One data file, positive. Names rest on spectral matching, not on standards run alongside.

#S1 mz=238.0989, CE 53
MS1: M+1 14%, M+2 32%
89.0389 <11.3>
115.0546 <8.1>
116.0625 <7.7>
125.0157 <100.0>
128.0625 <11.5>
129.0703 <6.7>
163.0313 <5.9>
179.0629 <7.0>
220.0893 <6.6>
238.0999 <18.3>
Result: [M+H]+, C13H16ClNO, c1ccc(C2(NC)CCCCC2=O)c(Cl)c1, Ketamine [level 2]. (Benzene and substituted derivatives). Elutes at 1467 s.
Peaks: 89.0389 C7H5+ loss of C6H12ClNO | 115.0546 C9H7+ loss of C4H10ClNO | 125.0157 C7H6Cl+ chlorobenzyl | 128.0625 C10H8+• | 129.0703 C10H9+ loss of C3H8ClNO | 163.0313 C10H8Cl+ loss of C3H9NO | 238.0999 C13H17ClNO+ (precursor)

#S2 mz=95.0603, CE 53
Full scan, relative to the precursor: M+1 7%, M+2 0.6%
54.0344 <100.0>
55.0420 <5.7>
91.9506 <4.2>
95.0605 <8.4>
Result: Ion formula C5H7N2+; adduct and structure open. Elutes at 1467 s.
Peaks: 54.0344 C3H4N+ loss of C2H3N | 95.0605 C5H7N2+ (precursor)

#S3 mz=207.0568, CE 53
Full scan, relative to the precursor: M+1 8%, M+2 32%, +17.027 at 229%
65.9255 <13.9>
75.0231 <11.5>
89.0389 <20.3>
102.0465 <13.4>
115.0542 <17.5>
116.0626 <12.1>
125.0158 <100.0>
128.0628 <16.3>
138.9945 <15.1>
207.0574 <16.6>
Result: Ion formula C12H12ClO+; adduct and structure open. Elutes at 1468 s.
Peaks: 89.0389 C7H5+ loss of C5H7ClO | 102.0465 C8H6+• | 115.0542 C9H7+ loss of C3H5ClO | 116.0626 C9H8+• | 125.0158 C7H6Cl+ loss of C5H6O | 128.0628 C10H8+• | 138.9945 C7H4ClO+ loss of C5H8 | 207.0574 C12H12ClO+ (precursor)

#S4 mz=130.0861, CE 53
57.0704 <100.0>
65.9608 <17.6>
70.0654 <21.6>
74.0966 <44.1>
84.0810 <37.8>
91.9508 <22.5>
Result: Likely formula C6H11NO2 ([M+H]+, ion C6H12NO2+). Elutes at 1474 s.
Peaks: 57.0704 C4H9+ loss of C2H3NO2 | 70.0654 C4H8N+ loss of C2H4O2 | 74.0966 C4H12N+ loss of C2O2 | 84.0810 C5H10N+ loss of CH2O2
Structure candidates for C6H11NO2 [M+H]+, most likely first: 0.04 2-iminohexanoic acid, CCCCC(=N)C(=O)O | 0.04 2-imino-3-methylpentanoic acid, CCC(C)C(=N)C(=O)O | 0.03 Pipecolic acid, O=C(O)C1CCCCN1 | 0.89 something else

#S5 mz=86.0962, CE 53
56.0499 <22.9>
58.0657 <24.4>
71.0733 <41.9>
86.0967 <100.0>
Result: Ion formula C5H12N+; adduct and structure open. Likely class: Organonitrogen compounds. Elutes at 1475 s.
Peaks: 56.0499 C3H6N+ loss of C2H6 | 58.0657 C3H8N+ loss of C2H4 | 86.0967 C5H12N+ (precursor)

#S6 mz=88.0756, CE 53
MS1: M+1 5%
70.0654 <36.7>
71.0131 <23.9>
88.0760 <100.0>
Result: Likely formula C4H9NO ([M+H]+, ion C4H10NO+). Elutes at 1480 s.
Peaks: 70.0654 C4H8N+ loss of H2O | 88.0760 C4H10NO+ (precursor)
Structure candidates for C4H9NO [M+H]+, most likely first: 0.17 2-(1-Aziridinyl)ethanol, OCCN1CC1 | 0.06 pyrrolidin-3-ol, OC1CCNC1 | 0.06 Morpholine, C1COCCN1 | 0.04 3-aminobutan-2-one, CC(=O)C(C)N | 0.67 something else

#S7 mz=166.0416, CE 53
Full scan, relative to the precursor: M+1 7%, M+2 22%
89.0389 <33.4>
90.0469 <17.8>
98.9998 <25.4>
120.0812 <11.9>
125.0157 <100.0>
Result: Ion formula C9H9ClN+; adduct and structure open. Likely class: Benzene and substituted derivatives. Elutes at 1481 s.
Peaks: 89.0389 C7H5+ loss of C2H4ClN | 90.0469 C7H6+• | 98.9998 C5H4Cl+ loss of C4H5N | 125.0157 C7H6Cl+ loss of C2H3N

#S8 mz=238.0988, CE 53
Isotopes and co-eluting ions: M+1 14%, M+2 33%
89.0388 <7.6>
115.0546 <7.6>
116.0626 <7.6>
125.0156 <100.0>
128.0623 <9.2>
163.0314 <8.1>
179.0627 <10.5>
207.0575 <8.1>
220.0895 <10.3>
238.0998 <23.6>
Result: Putatively Ketamine (C13H16ClNO, [M+H]+): CNC1(c2ccccc2Cl)CCCCC1=O. (Benzenoids / Benzene and substituted derivatives). Elutes at 1490 s.
Peaks: 89.0388 C7H5+ loss of C6H12ClNO | 115.0546 C9H7+ loss of C4H10ClNO | 125.0156 C7H6Cl+ chlorobenzyl | 163.0314 C10H8Cl+ loss of C3H9NO | 238.0998 C13H17ClNO+ (precursor)

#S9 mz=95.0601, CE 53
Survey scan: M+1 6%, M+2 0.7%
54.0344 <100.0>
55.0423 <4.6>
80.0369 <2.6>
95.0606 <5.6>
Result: Ion formula C5H7N2+; adduct and structure open. Elutes at 1490 s.
Peaks: 54.0344 C3H4N+ loss of C2H3N | 95.0606 C5H7N2+ (precursor)

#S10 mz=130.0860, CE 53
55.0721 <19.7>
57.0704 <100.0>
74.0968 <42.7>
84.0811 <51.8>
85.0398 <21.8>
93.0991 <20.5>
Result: Likely formula C6H11NO2 ([M+H]+, ion C6H12NO2+). Elutes at 1497 s.
Peaks: 57.0704 C4H9+ loss of C2H3NO2 | 74.0968 C4H12N+ loss of C2O2 | 84.0811 C5H10N+ loss of CH2O2
Structure candidates for C6H11NO2 [M+H]+, most likely first: 0.21 Pipecolic acid, O=C(O)C1CCCCN1 | 0.03 2-imino-4-methylpentanoic acid, CC(C)CC(=N)C(=O)O | 0.76 something else

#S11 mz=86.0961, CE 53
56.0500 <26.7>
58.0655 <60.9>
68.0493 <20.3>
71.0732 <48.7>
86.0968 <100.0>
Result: Ion formula C5H12N+; adduct and structure open. Likely class: Organonitrogen compounds. Elutes at 1498 s.
Peaks: 56.0500 C3H6N+ loss of C2H6 | 58.0655 C3H8N+ loss of C2H4 | 86.0968 C5H12N+ (precursor)

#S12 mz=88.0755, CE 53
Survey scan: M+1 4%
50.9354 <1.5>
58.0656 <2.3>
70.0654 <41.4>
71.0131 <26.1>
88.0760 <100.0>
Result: Likely formula C4H9NO ([M+H]+, ion C4H10NO+). Elutes at 1504 s.
Peaks: 58.0656 C3H8N+ loss of CH2O | 70.0654 C4H8N+ loss of H2O | 88.0760 C4H10NO+ (precursor)
Structure candidates for C4H9NO [M+H]+, most likely first: 0.17 2-(1-Aziridinyl)ethanol, OCCN1CC1 | 0.06 pyrrolidin-3-ol, OC1CCNC1 | 0.06 Morpholine, C1COCCN1 | 0.04 3-aminobutan-2-one, CC(=O)C(C)N | 0.67 something else

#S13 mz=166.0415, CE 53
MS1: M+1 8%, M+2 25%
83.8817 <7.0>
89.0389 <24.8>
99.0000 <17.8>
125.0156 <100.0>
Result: Ion formula C9H9ClN+; adduct and structure open. Likely class: Benzene and substituted derivatives. Elutes at 1504 s.
Peaks: 89.0389 C7H5+ loss of C2H4ClN | 99.0000 C5H4Cl+ loss of C4H5N | 125.0156 C7H6Cl+ loss of C2H3N

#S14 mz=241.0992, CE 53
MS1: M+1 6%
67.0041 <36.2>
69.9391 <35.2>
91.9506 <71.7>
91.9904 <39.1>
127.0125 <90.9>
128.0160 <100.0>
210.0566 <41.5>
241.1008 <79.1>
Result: Unassigned. Elutes at 1508 s.

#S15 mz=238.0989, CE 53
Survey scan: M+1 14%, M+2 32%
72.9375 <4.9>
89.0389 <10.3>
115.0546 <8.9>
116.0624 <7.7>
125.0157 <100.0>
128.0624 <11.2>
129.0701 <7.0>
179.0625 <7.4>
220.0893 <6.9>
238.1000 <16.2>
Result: C13H16ClNO, seen as [M+H]+. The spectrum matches Ketamine, CNC1(c2ccccc2Cl)CCCCC1=O (MSI level 2). Belongs to Benzenoids > Benzene and substituted derivatives. Elutes at 1514 s.
Peaks: 89.0389 C7H5+ loss of C6H12ClNO | 115.0546 C9H7+ loss of C4H10ClNO | 125.0157 C7H6Cl+ chlorobenzyl | 128.0624 C10H8+• | 129.0701 C10H9+ loss of C3H8ClNO | 238.1000 C13H17ClNO+ (precursor)

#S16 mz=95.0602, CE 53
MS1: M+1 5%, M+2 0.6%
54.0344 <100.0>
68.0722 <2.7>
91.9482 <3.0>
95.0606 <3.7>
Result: Ion formula C5H7N2+; adduct and structure open. Elutes at 1514 s.
Peaks: 54.0344 C3H4N+ loss of C2H3N | 95.0606 C5H7N2+ (precursor)

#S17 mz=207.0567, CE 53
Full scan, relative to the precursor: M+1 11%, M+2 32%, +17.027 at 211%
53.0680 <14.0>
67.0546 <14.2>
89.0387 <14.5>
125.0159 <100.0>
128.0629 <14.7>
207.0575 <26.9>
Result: Tentative composition C12H12ClO+. Elutes at 1514 s.
Peaks: 67.0546 C5H7+ loss of C7H5ClO | 89.0387 C7H5+ loss of C5H7ClO | 125.0159 C7H6Cl+ loss of C5H6O | 128.0629 C10H8+• | 207.0575 C12H12ClO+ (precursor)

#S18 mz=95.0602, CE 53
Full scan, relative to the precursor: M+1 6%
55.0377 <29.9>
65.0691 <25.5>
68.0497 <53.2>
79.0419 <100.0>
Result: Ion formula C5H7N2+; adduct and structure open. Likely class: Pyridines and derivatives. Elutes at 1518 s.
Peaks: 68.0497 C4H6N+ loss of HCN | 79.0419 C5H5N+•
Structure candidates, most likely first: 0.30 pyridin-1-ium-1-amine, N[n+]1ccccc1 as [M]+ | 0.10 4-aminopyridine, N=c1cc[nH]cc1 as [M+H]+ | 0.60 something else

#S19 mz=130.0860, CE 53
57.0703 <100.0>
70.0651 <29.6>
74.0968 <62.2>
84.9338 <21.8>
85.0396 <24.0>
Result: Ion formula C6H12NO2+; adduct and structure open. Elutes at 1521 s.
Peaks: 57.0703 C4H9+ loss of C2H3NO2 | 70.0651 C4H8N+ loss of C2H4O2 | 74.0968 C4H12N+ loss of C2O2

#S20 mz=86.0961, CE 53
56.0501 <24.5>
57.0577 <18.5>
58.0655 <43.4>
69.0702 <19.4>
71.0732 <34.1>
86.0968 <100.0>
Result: Ion formula C5H12N+; adduct and structure open. Elutes at 1521 s.
Peaks: 56.0501 C3H6N+ loss of C2H6 | 58.0655 C3H8N+ loss of C2H4 | 69.0702 C5H9+ loss of NH3 | 86.0968 C5H12N+ (precursor)

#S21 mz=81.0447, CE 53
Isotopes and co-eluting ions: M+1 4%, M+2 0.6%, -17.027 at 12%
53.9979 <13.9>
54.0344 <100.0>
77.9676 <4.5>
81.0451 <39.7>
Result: Ion formula C4H5N2+; adduct and structure open. Elutes at 1527 s.
Peaks: 54.0344 C3H4N+ loss of HCN | 81.0451 C4H5N2+ (precursor)
Structure candidates for C4H4N2 [M+H]+, most likely first: 0.08 Pyrimidine, c1cncnc1 | 0.08 Pyrazine, c1cnccn1 | 0.84 something else

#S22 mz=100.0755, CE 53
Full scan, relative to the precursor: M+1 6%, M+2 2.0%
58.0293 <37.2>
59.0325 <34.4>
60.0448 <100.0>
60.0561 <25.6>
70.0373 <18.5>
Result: Ion formula C5H10NO+; adduct and structure open. Elutes at 1528 s.
Peaks: 58.0293 C2H4NO+ loss of C3H6 | 60.0448 C2H6NO+ loss of C3H4

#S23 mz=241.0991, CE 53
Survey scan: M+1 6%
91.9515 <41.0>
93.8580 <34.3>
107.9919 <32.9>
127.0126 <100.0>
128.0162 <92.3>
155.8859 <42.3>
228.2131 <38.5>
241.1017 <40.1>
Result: Unassigned. Elutes at 1531 s.

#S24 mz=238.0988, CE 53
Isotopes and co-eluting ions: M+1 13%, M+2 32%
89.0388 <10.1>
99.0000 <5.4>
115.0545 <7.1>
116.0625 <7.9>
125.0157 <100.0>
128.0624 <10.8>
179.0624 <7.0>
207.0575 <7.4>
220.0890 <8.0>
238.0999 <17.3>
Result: Putatively Ketamine (C13H16ClNO, [M+H]+): CNC1(c2ccccc2Cl)CCCCC1=O. Belongs to Benzenoids / Benzene and substituted derivatives. Elutes at 1537 s.
Peaks: 89.0388 C7H5+ loss of C6H12ClNO | 99.0000 C5H4Cl+ loss of C8H13NO | 115.0545 C9H7+ loss of C4H10ClNO | 125.0157 C7H6Cl+ chlorobenzyl | 128.0624 C10H8+• | 238.0999 C13H17ClNO+ (precursor)

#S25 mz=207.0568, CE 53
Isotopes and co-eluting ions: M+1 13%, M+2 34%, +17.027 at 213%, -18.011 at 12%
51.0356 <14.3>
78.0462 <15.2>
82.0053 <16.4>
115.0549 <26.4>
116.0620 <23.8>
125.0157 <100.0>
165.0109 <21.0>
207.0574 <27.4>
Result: Ion formula C12H12ClO+; adduct and structure open. Elutes at 1538 s.
Peaks: 78.0462 C6H6+• | 115.0549 C9H7+ loss of C3H5ClO | 116.0620 C9H8+• | 125.0157 C7H6Cl+ loss of C5H6O | 165.0109 C9H6ClO+ loss of C3H6 | 207.0574 C12H12ClO+ (precursor)

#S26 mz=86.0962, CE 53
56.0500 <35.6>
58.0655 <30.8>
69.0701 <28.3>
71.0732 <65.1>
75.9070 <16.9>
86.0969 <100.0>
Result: Ion formula C5H12N+; adduct and structure open. Elutes at 1545 s.
Peaks: 56.0500 C3H6N+ loss of C2H6 | 58.0655 C3H8N+ loss of C2H4 | 69.0701 C5H9+ loss of NH3 | 86.0969 C5H12N+ (precursor)

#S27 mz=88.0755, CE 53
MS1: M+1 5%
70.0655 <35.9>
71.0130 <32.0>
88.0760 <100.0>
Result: Likely formula C4H9NO ([M+H]+, ion C4H10NO+). Elutes at 1551 s.
Peaks: 70.0655 C4H8N+ loss of H2O | 88.0760 C4H10NO+ (precursor)
Structure candidates for C4H9NO [M+H]+, most likely first: 0.17 2-(1-Aziridinyl)ethanol, OCCN1CC1 | 0.06 pyrrolidin-3-ol, OC1CCNC1 | 0.06 Morpholine, C1COCCN1 | 0.04 3-aminobutan-2-one, CC(=O)C(C)N | 0.67 something else

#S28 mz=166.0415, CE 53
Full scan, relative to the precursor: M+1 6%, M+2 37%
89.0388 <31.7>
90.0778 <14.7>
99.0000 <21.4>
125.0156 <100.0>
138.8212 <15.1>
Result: Tentative composition C9H9ClN+. Elutes at 1552 s.
Peaks: 89.0388 C7H5+ loss of C2H4ClN | 99.0000 C5H4Cl+ loss of C4H5N | 125.0156 C7H6Cl+ loss of C2H3N

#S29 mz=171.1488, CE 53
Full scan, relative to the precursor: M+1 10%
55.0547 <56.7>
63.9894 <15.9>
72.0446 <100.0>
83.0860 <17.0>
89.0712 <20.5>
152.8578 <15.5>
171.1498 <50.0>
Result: Likely formula C9H18N2O ([M+H]+, ion C9H19N2O+). Elutes at 1555 s.
Peaks: 55.0547 C4H7+ loss of C5H12N2O | 72.0446 C3H6NO+ loss of C6H13N | 83.0860 C6H11+ loss of C3H8N2O | 89.0712 C3H9N2O+ loss of C6H10 | 171.1498 C9H19N2O+ (precursor)
Structure candidates for C9H18N2O [M+H]+, most likely first: 0.39 3-Cyclohexyl-1,1-dimethylurea, CN(C)C(=O)NC1CCCCC1 | 0.61 something else

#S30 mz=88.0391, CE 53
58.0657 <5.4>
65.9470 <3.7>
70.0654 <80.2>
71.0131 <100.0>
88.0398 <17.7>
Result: Ion formula C3H6NO2+; adduct and structure open. Elutes at 1558 s.
Peaks: 71.0131 C3H3O2+ loss of NH3 | 88.0398 C3H6NO2+ (precursor)

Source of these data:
Sample origin: Rattus norvegicus
Acquired on: Thermo Q Exactive Orbitrap
Study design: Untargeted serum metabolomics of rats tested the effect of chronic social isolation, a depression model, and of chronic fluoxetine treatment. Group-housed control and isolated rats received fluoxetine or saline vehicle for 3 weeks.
Treatment: fluoxetine
Dose: 15 mg/kg/day
Time: 3 weeks treatment
Health: control (group housed)
Material: serum
Project: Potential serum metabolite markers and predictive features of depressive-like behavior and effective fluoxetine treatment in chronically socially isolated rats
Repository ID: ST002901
